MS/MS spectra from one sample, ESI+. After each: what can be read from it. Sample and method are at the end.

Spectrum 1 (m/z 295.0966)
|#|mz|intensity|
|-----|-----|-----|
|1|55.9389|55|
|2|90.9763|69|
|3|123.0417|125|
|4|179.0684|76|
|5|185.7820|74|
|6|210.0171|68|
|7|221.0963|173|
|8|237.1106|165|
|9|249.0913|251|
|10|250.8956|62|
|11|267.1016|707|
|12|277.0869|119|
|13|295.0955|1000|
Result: Composition C18H15O4+; not identified further. Another ion of the same compound would help confirm this. Retention 202 s.
Annotated peaks: 295.0955 C18H15O4+ precursor; 277.0869 C18H13O3+ (H2O lost); 267.1016 C17H15O3+ (CO lost); 249.0913 C17H13O2+ (CH2O2 lost); 221.0963 C16H13O+ (C2H2O3 lost)

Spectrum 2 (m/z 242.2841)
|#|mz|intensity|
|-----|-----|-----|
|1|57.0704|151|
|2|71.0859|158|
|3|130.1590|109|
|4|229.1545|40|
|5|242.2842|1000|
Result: Composition C16H36N+; not identified further. Class: Organonitrogen compounds. Retention 324 s.
Annotated peaks: 242.2842 C16H36N+ precursor; 130.1590 C8H20N+; 71.0859 C5H11+; 57.0704 C4H9+

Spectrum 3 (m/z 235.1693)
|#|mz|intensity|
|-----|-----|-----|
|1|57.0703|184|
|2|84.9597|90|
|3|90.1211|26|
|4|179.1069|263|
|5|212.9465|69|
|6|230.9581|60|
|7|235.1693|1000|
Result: C15H23O2+; most likely C15H22O2 as [M+H]+. No structure assigned. Retention 373 s.
Chance of each structure for C15H22O2 [M+H]+: 47% 3,5-Ditert-butyl-4-hydroxybenzaldehyde, CC(C)(C)c1cc(C=O)cc(C(C)(C)C)c1O; 9% 3,5-Di-tert-butylsalicylaldehyde, CC(C)(C)c1cc(C=O)c(O)c(C(C)(C)C)c1; 44% not listed
Annotated peaks: 235.1693 C15H23O2+ precursor; 179.1069 C11H15O2+ (C4H8 lost); 57.0703 C4H9+

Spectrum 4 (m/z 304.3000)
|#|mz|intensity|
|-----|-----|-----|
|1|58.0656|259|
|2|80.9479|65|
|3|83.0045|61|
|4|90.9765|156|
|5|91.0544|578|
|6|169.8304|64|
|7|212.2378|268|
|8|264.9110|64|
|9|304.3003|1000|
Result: Benzododecinium, CCCCCCCCCCCC[N+](C)(C)Cc1ccccc1 or a close isomer (C21H38N, [M]+). Retention 378 s.
Chance of each structure for C21H38N [M]+: 94% Benzododecinium, CCCCCCCCCCCC[N+](C)(C)Cc1ccccc1; 6% not listed
Annotated peaks: 304.3003 C21H38N+ precursor; 212.2378 C14H30N+ (C7H8 lost); 91.0544 C7H7+; 58.0656 C3H8N+

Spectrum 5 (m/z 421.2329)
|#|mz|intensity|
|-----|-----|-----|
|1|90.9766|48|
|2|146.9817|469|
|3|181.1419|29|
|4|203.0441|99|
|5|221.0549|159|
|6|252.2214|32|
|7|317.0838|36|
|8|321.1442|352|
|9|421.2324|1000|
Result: C18H39NaO7P+; most likely C18H39O7P as [M+Na]+. No structure assigned. Retention 388 s.
Chance of each structure for C18H39O7P [M+Na]+: 17% Tri(butoxyethyl)phosphate, CCCCOCCOP(=O)(OCCOCCCC)OCCOCCCC; 83% not listed
Annotated peaks: 421.2324 C18H39NaO7P+ precursor; 321.1442 C12H27NaO6P+; 221.0549 C6H15NaO5P+; 203.0441 C6H13NaO4P+; 146.9817 C2H5NaO4P+

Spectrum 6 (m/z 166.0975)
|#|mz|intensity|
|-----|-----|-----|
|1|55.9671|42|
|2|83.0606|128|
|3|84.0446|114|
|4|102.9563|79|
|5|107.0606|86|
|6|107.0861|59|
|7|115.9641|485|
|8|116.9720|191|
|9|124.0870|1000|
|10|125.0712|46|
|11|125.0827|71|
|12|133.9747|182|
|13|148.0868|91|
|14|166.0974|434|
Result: C8H12N3O+; most likely C8H11N3O as [M+H]+. No structure assigned. Retention 556 s.
Annotated peaks: 166.0974 C8H12N3O+ precursor; 148.0868 C8H10N3+ (H2O lost); 125.0712 C6H9N2O+ (C2H3N lost); 124.0870 C6H10N3+ (C2H2O lost); 107.0606 C6H7N2+ (C2H5NO lost); 84.0446 C4H6NO+ (C4H6N2 lost); 83.0606 C4H7N2+ (C4H5NO lost)

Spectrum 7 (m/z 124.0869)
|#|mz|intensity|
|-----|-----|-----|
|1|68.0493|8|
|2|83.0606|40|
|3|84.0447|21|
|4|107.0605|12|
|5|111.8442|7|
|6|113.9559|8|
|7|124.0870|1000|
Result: Composition C6H10N3+; not identified further. Retention 569 s.
Annotated peaks: 124.0870 C6H10N3+ precursor; 107.0605 C6H7N2+ (NH3 lost); 83.0606 C4H7N2+ (C2H3N lost); 68.0493 C4H6N+ (C2H4N2 lost)

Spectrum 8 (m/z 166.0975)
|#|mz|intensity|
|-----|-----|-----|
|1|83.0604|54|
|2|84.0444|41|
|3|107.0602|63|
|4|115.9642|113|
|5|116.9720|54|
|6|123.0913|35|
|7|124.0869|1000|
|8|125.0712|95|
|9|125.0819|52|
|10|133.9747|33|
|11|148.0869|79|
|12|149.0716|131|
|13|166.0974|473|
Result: Composition C8H12N3O+; not identified further. Retention 705 s.
Annotated peaks: 166.0974 C8H12N3O+ precursor; 149.0716 C8H9N2O+ (NH3 lost); 148.0869 C8H10N3+ (H2O lost); 125.0712 C6H9N2O+ (C2H3N lost); 124.0869 C6H10N3+ (C2H2O lost); 107.0602 C6H7N2+ (C2H5NO lost); 84.0444 C4H6NO+ (C4H6N2 lost); 83.0604 C4H7N2+ (C4H5NO lost)

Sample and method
Mass spectrometer: Q Exactive
Sample: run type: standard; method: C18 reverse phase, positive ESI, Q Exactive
Project: SD Zoo - Rhino fecal samples 2019
Repository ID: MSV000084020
